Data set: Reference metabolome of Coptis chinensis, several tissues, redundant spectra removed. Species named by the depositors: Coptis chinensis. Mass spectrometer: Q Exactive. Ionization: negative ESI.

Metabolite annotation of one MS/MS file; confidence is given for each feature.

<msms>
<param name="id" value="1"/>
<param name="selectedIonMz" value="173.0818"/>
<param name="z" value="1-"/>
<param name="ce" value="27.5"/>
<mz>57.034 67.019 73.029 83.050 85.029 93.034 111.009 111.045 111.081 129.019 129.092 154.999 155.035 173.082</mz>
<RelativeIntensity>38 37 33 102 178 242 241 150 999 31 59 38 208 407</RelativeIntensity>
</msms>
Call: C8H13O4-; most likely C8H14O4 as [M-H]-. No structure assigned. Confidence 0.94.
Possible structures for C8H14O4 [M-H]- (probability): 0.14 Suberic acid, O=C(O)CCCCCCC(=O)O; 0.86 none of these
Peaks: 173.082 C8H13O4- (precursor); 129.092 C7H13O2- (loss of CO2); 111.081 C7H11O- (loss of CH2O3); 111.045 C6H7O2- (loss of C2H6O2); 111.009 C5H3O3- (loss of C3H10O); 93.034 C6H5O- (loss of C2H8O3); 85.029 C4H5O2- (loss of C4H8O2); 83.050 C5H7O- (loss of C3H6O3)

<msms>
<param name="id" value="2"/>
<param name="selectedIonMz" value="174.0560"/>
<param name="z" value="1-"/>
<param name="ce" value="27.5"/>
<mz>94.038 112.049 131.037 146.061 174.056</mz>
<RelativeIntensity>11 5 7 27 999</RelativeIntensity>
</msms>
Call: C10H8NO2-; most likely C10H9NO2 as [M-H]-. No structure assigned. Confidence 0.96.
Peaks: 174.056 C10H8NO2- (precursor); 146.061 C9H8NO- (loss of CO); 131.037 C8H5NO-•

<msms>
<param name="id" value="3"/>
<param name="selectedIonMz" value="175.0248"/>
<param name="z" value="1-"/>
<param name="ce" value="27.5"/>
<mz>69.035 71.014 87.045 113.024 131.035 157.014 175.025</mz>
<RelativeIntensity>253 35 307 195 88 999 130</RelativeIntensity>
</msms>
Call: [M-H]- of Tricarballylic acid (C6H8O6); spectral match. O=C(O)CC(CC(=O)O)C(=O)O. Belongs to Organic acids and derivatives > Carboxylic acids and derivatives.
Peaks: 175.025 C6H7O6- (precursor); 157.014 C6H5O5- (loss of H2O); 131.035 C5H7O4- (loss of CO2); 113.024 C5H5O3- (loss of CH2O3); 87.045 C4H7O2- (loss of C2O4); 71.014 C3H3O2-; 69.035 C4H5O-

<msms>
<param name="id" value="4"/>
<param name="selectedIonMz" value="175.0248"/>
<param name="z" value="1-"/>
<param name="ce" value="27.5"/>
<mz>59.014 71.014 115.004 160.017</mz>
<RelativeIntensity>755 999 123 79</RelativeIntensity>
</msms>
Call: The ion is C6H7O6-. Confidence 0.99.
Peaks: 115.004 C4H3O4- (loss of C2H4O2); 71.014 C3H3O2-; 59.014 C2H3O2-

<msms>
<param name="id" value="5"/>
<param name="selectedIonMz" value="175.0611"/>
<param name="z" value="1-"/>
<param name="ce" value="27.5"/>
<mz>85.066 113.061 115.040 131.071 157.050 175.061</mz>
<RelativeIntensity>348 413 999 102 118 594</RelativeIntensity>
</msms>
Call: C7H12O5, seen as [M-H]-. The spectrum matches 2-Isopropylmalic acid, CC(C)C(O)(CC(=O)O)C(=O)O (MSI level 2). Compound class: Lipids and lipid-like molecules > Fatty Acyls.
Peaks: 175.061 C7H11O5- (precursor); 157.050 C7H9O4- (loss of H2O); 131.071 C6H11O3- (loss of CO2); 115.040 C5H7O3- (*C(O)(C(=O)O)C(C)C); 113.061 C6H9O2- (loss of CH2O3); 85.066 C5H9O- (loss of C2H2O4)

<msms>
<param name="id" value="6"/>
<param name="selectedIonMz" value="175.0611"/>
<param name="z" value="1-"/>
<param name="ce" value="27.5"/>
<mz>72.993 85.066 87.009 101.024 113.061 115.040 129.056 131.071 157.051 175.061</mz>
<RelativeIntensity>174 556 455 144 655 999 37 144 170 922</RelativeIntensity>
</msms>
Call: Level 2: 2-Isopropylmalic acid | C7H12O5 | [M-H]- | C(C(=O)O)C(O)(C(=O)O)C(C)C. Class: Fatty Acyls.
Peaks: 175.061 C7H11O5- (precursor); 157.051 C7H9O4- (loss of H2O); 131.071 C6H11O3- (loss of CO2); 129.056 C6H9O3- (loss of CH2O2); 115.040 C5H7O3- (*C(O)(C(=O)O)C(C)C); 113.061 C6H9O2- (loss of CH2O3); 85.066 C5H9O- (loss of C2H2O4)

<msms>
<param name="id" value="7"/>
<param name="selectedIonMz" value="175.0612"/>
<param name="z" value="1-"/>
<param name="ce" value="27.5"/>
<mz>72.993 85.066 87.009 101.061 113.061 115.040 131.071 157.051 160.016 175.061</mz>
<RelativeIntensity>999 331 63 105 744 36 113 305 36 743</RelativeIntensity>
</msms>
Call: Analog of Malic acid (O=C(O)CC(O)C(=O)O); mass difference +42.0470, +C3H6. So [M-H]- of C7H12O5. The formula is firmer than the structure.
Peaks: 175.061 C7H11O5- (precursor); 157.051 C7H9O4- (loss of H2O); 131.071 C6H11O3- (loss of CO2); 115.040 C5H7O3- (loss of C2H4O2); 113.061 C6H9O2- (loss of CH2O3); 101.061 C5H9O2- (loss of C2H2O3); 87.009 C3H3O3- (loss of C4H8O2); 85.066 C5H9O- (loss of C2H2O4); 72.993 C2HO3-

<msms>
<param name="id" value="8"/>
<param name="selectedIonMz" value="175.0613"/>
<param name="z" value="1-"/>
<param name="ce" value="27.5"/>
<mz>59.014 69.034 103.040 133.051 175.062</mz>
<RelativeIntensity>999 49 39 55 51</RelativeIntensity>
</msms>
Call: C7H11O5-; most likely C7H12O5 as [M-H]-. No structure assigned. Confidence 0.94.
Peaks: 175.062 C7H11O5- (precursor); 133.051 C5H9O4- (loss of C2H2O); 69.034 C4H5O-; 59.014 C2H3O2-

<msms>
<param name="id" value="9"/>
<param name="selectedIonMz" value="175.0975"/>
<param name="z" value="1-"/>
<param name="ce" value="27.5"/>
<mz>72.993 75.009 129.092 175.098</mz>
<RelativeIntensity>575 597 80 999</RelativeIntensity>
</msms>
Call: Precursor ion composition C8H15O4-; no structure assigned.
Peaks: 175.098 C8H15O4- (precursor); 129.092 C7H13O2- (loss of CH2O2); 75.009 C2H3O3-; 72.993 C2HO3-

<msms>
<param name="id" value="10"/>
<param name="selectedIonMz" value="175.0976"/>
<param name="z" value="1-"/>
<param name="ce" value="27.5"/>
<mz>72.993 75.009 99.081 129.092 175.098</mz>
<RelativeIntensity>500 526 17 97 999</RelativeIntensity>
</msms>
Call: Precursor ion composition C8H15O4-; no structure assigned.
Peaks: 175.098 C8H15O4- (precursor); 129.092 C7H13O2- (loss of CH2O2); 75.009 C2H3O3-; 72.993 C2HO3-

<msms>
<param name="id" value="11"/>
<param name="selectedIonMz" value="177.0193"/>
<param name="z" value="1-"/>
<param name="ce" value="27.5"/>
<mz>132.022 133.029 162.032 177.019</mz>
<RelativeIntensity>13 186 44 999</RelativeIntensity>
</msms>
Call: C9H5O4-; most likely C9H6O4 as [M-H]-. No structure assigned. Confidence 0.97.
Possible structures for C9H6O4 [M-H]- (probability): 0.09 3-(3,6-dioxocyclohexa-1,4-dien-1-yl)prop-2-enoic acid, O=C(O)C=CC1=CC(=O)C=CC1=O; 0.09 4-hydroxy-1-benzofuran-7-carboxylic acid, O=C(O)c1ccc(O)c2ccoc12; 0.07 O=C(O)c1cc(O)cc2ccoc12 (in silico); 0.07 4,7-Dihydroxycoumarin, O=c1cc(O)c2ccc(O)cc2o1; 0.68 none of these
Peaks: 177.019 C9H5O4- (precursor); 133.029 C8H5O2- (loss of CO2)

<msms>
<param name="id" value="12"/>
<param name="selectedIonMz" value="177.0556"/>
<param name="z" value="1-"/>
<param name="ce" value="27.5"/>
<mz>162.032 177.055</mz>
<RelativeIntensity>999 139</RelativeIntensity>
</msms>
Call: C10H9O3-; most likely C10H10O3 as [M-H]-. No structure assigned. Confidence 0.99.
Possible structures for C10H10O3 [M-H]- (probability): 0.26 Coniferyl aldehyde, COc1cc(C=CC=O)ccc1O; 0.05 6-hydroxy-5-methoxy-2,3-dihydroinden-1-one, COc1cc2c(cc1O)C(=O)CC2; 0.03 3-(3-hydroxy-4-methoxyphenyl)prop-2-enal, COc1ccc(C=CC=O)cc1O; 0.03 7-hydroxy-5-methoxy-2,3-dihydroinden-1-one, COc1cc(O)c2c(c1)CCC2=O; 0.63 none of these
Peaks: 177.055 C10H9O3- (precursor); 162.032 C9H6O3-•

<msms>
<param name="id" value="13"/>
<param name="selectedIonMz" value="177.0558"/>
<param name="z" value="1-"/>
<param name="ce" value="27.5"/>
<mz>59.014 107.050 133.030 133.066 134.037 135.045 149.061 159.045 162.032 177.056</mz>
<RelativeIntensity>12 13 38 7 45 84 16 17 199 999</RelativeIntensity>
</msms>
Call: C10H9O3-; most likely C10H10O3 as [M-H]-. No structure assigned. Confidence 0.93.
Possible structures for C10H10O3 [M-H]- (probability): 0.24 Coniferyl aldehyde, COc1cc(C=CC=O)ccc1O; 0.05 6-hydroxy-5-methoxy-2,3-dihydroinden-1-one, COc1cc2c(cc1O)C(=O)CC2; 0.03 3-(3-hydroxy-4-methoxyphenyl)prop-2-enal, COc1ccc(C=CC=O)cc1O; 0.03 7-hydroxy-5-methoxy-2,3-dihydroinden-1-one, COc1cc(O)c2c(c1)CCC2=O; 0.65 none of these
Peaks: 177.056 C10H9O3- (precursor); 162.032 C9H6O3-•; 159.045 C10H7O2- (loss of H2O); 149.061 C9H9O2- (loss of CO); 135.045 C8H7O2- (loss of C2H2O); 134.037 C8H6O2-•; 133.030 C8H5O2- (loss of C2H4O); 107.050 C7H7O- (loss of C3H2O2); 59.014 C2H3O2-

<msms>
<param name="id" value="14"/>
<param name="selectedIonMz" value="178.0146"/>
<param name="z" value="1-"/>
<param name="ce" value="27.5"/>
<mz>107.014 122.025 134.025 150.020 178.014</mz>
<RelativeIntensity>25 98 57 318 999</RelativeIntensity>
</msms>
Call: C8H4NO4-; most likely C8H5NO4 as [M-H]-. No structure assigned. Confidence 0.98.
Possible structures for C8H5NO4 [M-H]- (probability): 0.12 4,5-dihydroxy-1H-indole-2,3-dione, O=C1Nc2ccc(O)c(O)c2C1=O; 0.12 4,7-dihydroxy-1H-indole-2,3-dione, O=C1Nc2c(O)ccc(O)c2C1=O; 0.11 7-hydroxy-4H-1,4-benzoxazine-2,3-dione, O=c1[nH]c2ccc(O)cc2oc1=O; 0.08 O=c1[nH]c2cccc(O)c2oc1=O (in silico); 0.57 none of these
Peaks: 178.014 C8H4NO4- (precursor); 150.020 C7H4NO3- (loss of CO); 134.025 C7H4NO2- (loss of CO2); 122.025 C6H4NO2- (loss of C2O2)

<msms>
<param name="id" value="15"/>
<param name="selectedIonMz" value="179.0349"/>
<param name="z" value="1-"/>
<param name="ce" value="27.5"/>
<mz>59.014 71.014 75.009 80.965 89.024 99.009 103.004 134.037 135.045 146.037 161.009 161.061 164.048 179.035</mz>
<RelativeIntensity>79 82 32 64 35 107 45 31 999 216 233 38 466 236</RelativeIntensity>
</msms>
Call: C9H7O4-; most likely C9H8O4 as [M-H]-. No structure assigned. Confidence 0.96.
Possible structures for C9H8O4 [M-H]- (probability): 0.31 Caffeic acid, O=C(O)C=Cc1ccc(O)c(O)c1; 0.05 2,3-Dihydroxycinnamic acid, O=C(O)C=Cc1cccc(O)c1O; 0.05 Umbellic acid, O=C(O)C=Cc1ccc(O)cc1O; 0.59 none of these
Peaks: 179.035 C9H7O4- (precursor); 135.045 C8H7O2- (loss of CO2); 103.004 C3H3O4- (loss of C6H4); 99.009 C4H3O3- (loss of C5H4O); 71.014 C3H3O2-; 59.014 C2H3O2-

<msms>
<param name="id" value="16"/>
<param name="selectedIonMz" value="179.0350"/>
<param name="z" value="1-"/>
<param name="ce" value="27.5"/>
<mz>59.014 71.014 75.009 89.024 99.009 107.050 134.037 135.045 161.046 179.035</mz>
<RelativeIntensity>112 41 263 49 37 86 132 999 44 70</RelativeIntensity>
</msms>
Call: C9H7O4-; most likely C9H8O4 as [M-H]-. No structure assigned. Class: Cinnamic acids and derivatives. Confidence 0.99.
Possible structures for C9H8O4 [M-H]- (probability): 0.21 Caffeic acid, O=C(O)C=Cc1ccc(O)c(O)c1; 0.09 2,5-Dihydroxycinnamic acid, O=C(O)C=Cc1cc(O)ccc1O; 0.06 2,3-Dihydroxycinnamic acid, O=C(O)C=Cc1cccc(O)c1O; 0.05 3,5-Dihydroxycinnamic acid, O=C(O)C=Cc1cc(O)cc(O)c1; 0.59 none of these
Peaks: 179.035 C9H7O4- (precursor); 135.045 C8H7O2- (loss of CO2); 134.037 C8H6O2-•; 107.050 C7H7O- (loss of C2O3); 75.009 C2H3O3-; 71.014 C3H3O2-; 59.014 C2H3O2-

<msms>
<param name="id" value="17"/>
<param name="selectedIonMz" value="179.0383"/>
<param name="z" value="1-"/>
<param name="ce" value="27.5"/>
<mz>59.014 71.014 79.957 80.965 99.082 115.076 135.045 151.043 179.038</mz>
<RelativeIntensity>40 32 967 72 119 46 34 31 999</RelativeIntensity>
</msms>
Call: C6H11O4S-; most likely C6H12O4S as [M-H]-. No structure assigned. Confidence 0.97.
Possible structures for C6H12O4S [M-H]- (probability): 0.14 [(E)-hex-1-enyl] hydrogen sulfate, CCCCC=COS(=O)(=O)O; 0.04 4-methyl-2-oxopentane-1-sulfonic acid, CC(C)CC(=O)CS(=O)(=O)O; 0.82 none of these
Peaks: 179.038 C6H11O4S- (precursor); 115.076 C6H11O2- (loss of O2S); 99.082 C6H11O- (loss of SO3); 80.965 HO3S- (loss of C6H10O); 59.014 C2H3O2-

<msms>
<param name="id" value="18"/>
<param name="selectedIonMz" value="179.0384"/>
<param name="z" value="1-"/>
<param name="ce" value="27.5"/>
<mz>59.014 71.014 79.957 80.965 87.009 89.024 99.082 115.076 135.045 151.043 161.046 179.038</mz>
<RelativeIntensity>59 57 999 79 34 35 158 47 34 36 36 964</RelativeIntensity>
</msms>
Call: C6H11O4S-; most likely C6H12O4S as [M-H]-. No structure assigned. Confidence 0.97.
Possible structures for C6H12O4S [M-H]- (probability): 0.14 [(E)-hex-1-enyl] hydrogen sulfate, CCCCC=COS(=O)(=O)O; 0.04 4-methyl-2-oxopentane-1-sulfonic acid, CC(C)CC(=O)CS(=O)(=O)O; 0.82 none of these
Peaks: 179.038 C6H11O4S- (precursor); 115.076 C6H11O2- (loss of O2S); 99.082 C6H11O- (loss of SO3); 80.965 HO3S- (loss of C6H10O); 71.014 C3H3O2-; 59.014 C2H3O2-

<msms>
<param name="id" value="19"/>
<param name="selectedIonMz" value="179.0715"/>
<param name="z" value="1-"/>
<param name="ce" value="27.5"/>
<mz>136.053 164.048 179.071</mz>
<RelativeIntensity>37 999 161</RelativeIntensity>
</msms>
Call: C10H11O3-; most likely C10H12O3 as [M-H]-. No structure assigned. Class: Phenols. Confidence 0.99.
Peaks: 179.071 C10H11O3- (precursor); 164.048 C9H8O3-•

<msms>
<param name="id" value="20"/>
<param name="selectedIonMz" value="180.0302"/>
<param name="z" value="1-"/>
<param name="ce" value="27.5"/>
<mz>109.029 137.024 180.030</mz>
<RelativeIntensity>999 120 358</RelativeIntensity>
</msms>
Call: C8H6NO4-; most likely C8H7NO4 as [M-H]-. No structure assigned. Confidence 0.96.
Possible structures for C8H7NO4 [M-H]- (probability): 0.20 4,6-dihydroxy-3,4-dihydro-1,3-benzoxazin-2-one, O=C1NC(O)c2cc(O)ccc2O1; 0.03 O=C(C=NO)c1cc(O)ccc1O (in silico); 0.77 none of these
Peaks: 180.030 C8H6NO4- (precursor); 137.024 C7H5O3- (loss of HNCO); 109.029 C6H5O2- (loss of C2HNO2)

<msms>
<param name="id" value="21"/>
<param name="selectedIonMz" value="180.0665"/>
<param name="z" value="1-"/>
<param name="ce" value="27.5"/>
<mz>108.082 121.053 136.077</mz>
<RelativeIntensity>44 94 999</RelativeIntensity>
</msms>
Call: The ion is C9H10NO3-. Confidence 1.00.
Peaks: 136.077 C8H10NO- (loss of CO2); 108.082 C7H10N- (loss of C2O3)

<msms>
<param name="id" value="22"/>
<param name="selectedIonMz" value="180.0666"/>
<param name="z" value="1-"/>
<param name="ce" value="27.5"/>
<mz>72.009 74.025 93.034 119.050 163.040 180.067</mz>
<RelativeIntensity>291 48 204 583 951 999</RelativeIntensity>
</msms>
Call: C9H11NO3, seen as [M-H]-. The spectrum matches Tyrosine, NC(Cc1ccc(O)cc1)C(=O)O (MSI level 2). Class: Organic acids and derivatives > Carboxylic acids and derivatives.
Peaks: 180.067 C9H10NO3- (precursor); 163.040 C9H7O3- (loss of NH3); 119.050 C8H7O- (loss of CH3NO2); 93.034 C6H5O- (*c1ccc(O)cc1); 74.025 C2H4NO2- glycinate; 72.009 C2H2NO2-

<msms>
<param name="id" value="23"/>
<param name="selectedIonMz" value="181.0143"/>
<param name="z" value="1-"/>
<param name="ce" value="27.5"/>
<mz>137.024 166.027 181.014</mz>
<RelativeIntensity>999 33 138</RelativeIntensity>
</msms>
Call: C8H5O5-; most likely C8H6O5 as [M-H]-. No structure assigned. Confidence 0.98.
Possible structures for C8H6O5 [M-H]- (probability): 0.09 2-formyl-4,5-dihydroxybenzoic acid, O=Cc1cc(O)c(O)cc1C(=O)O; 0.08 Stipitatic acid, O=C(O)c1cc(O)c(O)cc(=O)c1; 0.04 5-formyl-2,3-dihydroxybenzoic acid, O=Cc1cc(O)c(O)c(C(=O)O)c1 (in silico); 0.79 none of these
Peaks: 181.014 C8H5O5- (precursor); 137.024 C7H5O3- (loss of CO2)

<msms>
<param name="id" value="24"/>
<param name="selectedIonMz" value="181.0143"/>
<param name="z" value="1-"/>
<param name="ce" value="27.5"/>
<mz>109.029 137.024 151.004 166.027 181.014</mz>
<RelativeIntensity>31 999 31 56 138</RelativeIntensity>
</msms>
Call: C8H5O5-; most likely C8H6O5 as [M-H]-. No structure assigned. Confidence 0.98.
Possible structures for C8H6O5 [M-H]- (probability): 0.09 2-formyl-4,5-dihydroxybenzoic acid, O=Cc1cc(O)c(O)cc1C(=O)O; 0.08 Stipitatic acid, O=C(O)c1cc(O)c(O)cc(=O)c1; 0.04 5-formyl-2,3-dihydroxybenzoic acid, O=Cc1cc(O)c(O)c(C(=O)O)c1 (in silico); 0.79 none of these
Peaks: 181.014 C8H5O5- (precursor); 137.024 C7H5O3- (loss of CO2)

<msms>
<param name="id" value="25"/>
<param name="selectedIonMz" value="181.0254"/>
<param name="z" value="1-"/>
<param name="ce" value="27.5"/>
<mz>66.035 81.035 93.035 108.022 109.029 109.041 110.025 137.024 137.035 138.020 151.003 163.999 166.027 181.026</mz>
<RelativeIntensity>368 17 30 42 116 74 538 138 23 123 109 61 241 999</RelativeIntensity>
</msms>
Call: C7H5N2O4-; most likely C7H6N2O4 as [M-H]-. No structure assigned. Confidence 0.98.
Peaks: 181.026 C7H5N2O4- (precursor); 138.020 C6H4NO3- (loss of HNCO); 137.035 C6H5N2O2- (loss of CO2); 110.025 C5H4NO2- (loss of C2HNO2); 109.041 C5H5N2O- (loss of C2O3); 109.029 C6H5O2- (loss of CN2O2); 93.035 C6H5O- (loss of CN2O3); 66.035 C4H4N-

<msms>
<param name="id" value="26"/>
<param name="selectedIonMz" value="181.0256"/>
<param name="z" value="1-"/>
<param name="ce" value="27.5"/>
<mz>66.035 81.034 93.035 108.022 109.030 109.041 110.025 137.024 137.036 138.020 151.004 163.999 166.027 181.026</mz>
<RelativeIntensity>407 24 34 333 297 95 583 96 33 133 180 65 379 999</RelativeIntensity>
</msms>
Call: C7H5N2O4-; most likely C7H6N2O4 as [M-H]-. No structure assigned. Confidence 0.97.
Peaks: 181.026 C7H5N2O4- (precursor); 138.020 C6H4NO3- (loss of HNCO); 137.036 C6H5N2O2- (loss of CO2); 110.025 C5H4NO2- (loss of C2HNO2); 109.041 C5H5N2O- (loss of C2O3); 109.030 C6H5O2- (loss of CN2O2); 108.022 C6H4O2-•; 93.035 C6H5O- (loss of CN2O3); 81.034 C5H5O- (loss of C2N2O3); 66.035 C4H4N-

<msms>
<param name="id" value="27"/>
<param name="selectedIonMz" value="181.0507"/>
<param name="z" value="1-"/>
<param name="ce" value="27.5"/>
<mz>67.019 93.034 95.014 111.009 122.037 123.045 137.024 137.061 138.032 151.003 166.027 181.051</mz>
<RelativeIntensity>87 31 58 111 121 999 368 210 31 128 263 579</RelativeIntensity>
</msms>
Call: Tentative: Veratric acid (C9H10O4, [M-H]-), COc1ccc(C(=O)O)cc1OC, or a close isomer. Class: Benzene and substituted derivatives.
Peaks: 181.051 C9H9O4- (precursor); 166.027 C8H6O4-•; 137.061 C8H9O2- (loss of CO2); 123.045 C7H7O2- (loss of C2H2O2); 122.037 C7H6O2-•; 111.009 C5H3O3- (loss of C4H6O); 95.014 C5H3O2- (loss of C4H6O2); 93.034 C6H5O- (loss of C3H4O3); 67.019 C4H3O-

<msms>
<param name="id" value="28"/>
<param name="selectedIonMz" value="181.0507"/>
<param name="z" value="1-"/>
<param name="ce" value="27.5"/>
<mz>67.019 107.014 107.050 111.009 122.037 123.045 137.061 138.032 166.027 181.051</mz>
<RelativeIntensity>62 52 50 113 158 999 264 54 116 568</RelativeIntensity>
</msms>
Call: Neutral formula C9H10O4 ([M-H]-); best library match Veratric acid, SMILES COc1ccc(C(=O)O)cc1OC. Compound class: Benzenoids > Benzene and substituted derivatives.
Peaks: 181.051 C9H9O4- (precursor); 166.027 C8H6O4-•; 137.061 C8H9O2- (loss of CO2); 123.045 C7H7O2- (loss of C2H2O2); 122.037 C7H6O2-•; 111.009 C5H3O3- (loss of C4H6O); 107.050 C7H7O- (loss of C2H2O3); 67.019 C4H3O-

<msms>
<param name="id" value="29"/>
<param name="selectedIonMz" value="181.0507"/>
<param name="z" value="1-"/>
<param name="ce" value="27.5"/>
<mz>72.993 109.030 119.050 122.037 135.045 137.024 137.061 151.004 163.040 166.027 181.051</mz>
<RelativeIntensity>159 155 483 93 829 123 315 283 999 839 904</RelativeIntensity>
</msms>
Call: Level 3: C9H10O4 | [M-H]- | Hydroxyphenyllactic acid or isomer | O=C(O)C(O)Cc1ccc(O)cc1.
Peaks: 181.051 C9H9O4- (precursor); 163.040 C9H7O3- (loss of H2O); 135.045 C8H7O2- (loss of CH2O2); 119.050 C8H7O- (loss of CH2O3); 72.993 C2HO3-

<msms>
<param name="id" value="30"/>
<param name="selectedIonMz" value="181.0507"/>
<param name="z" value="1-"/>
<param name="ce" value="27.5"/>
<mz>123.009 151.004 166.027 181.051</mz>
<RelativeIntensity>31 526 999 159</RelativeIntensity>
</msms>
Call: The ion is C9H9O4-. Class: Phenols. Confidence 1.00.
Peaks: 181.051 C9H9O4- (precursor); 166.027 C8H6O4-•

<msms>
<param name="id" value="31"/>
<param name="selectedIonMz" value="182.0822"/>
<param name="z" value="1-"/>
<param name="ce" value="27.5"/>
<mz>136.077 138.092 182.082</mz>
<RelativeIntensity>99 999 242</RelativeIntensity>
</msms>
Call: The ion is C9H12NO3-. Confidence 1.00.
Peaks: 182.082 C9H12NO3- (precursor); 138.092 C8H12NO- (loss of CO2); 136.077 C8H10NO- (loss of CH2O2)

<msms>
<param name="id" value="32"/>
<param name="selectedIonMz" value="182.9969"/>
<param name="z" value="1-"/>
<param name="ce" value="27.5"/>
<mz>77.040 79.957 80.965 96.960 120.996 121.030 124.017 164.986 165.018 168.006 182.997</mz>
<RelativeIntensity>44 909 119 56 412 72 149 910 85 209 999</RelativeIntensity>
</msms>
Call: C4H7O6S-; most likely C4H8O6S as [M-H]-. No structure assigned. Confidence 0.97.
Possible structures for C4H8O6S [M-H]- (probability): 0.22 2-hydroxy-4-sulfobutanoic acid, O=C(O)C(O)CCS(=O)(=O)O; 0.04 3-hydroxy-4-sulfobutanoic acid, O=C(O)CC(O)CS(=O)(=O)O; 0.03 O=C(O)CCC(O)S(=O)(=O)O (in silico); 0.71 none of these
Peaks: 182.997 C4H7O6S- (precursor); 164.986 C4H5O5S- (loss of H2O); 120.996 C3H5O3S- (loss of CH2O3); 96.960 HO4S- (loss of C4H6O2); 80.965 HO3S-

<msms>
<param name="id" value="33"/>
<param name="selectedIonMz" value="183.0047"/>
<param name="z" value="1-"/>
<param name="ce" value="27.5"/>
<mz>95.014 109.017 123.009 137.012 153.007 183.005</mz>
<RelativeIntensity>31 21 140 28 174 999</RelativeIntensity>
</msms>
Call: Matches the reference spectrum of 2,4-Dinitrophenol. Formula C6H4N2O5, ion [M-H]-, structure O=[N+]([O-])c1ccc(O)c([N+](=O)[O-])c1.
Peaks: 183.005 C6H3N2O5- (precursor); 109.017 C5H3NO2-•; 95.014 C5H3O2- (loss of CN2O3)
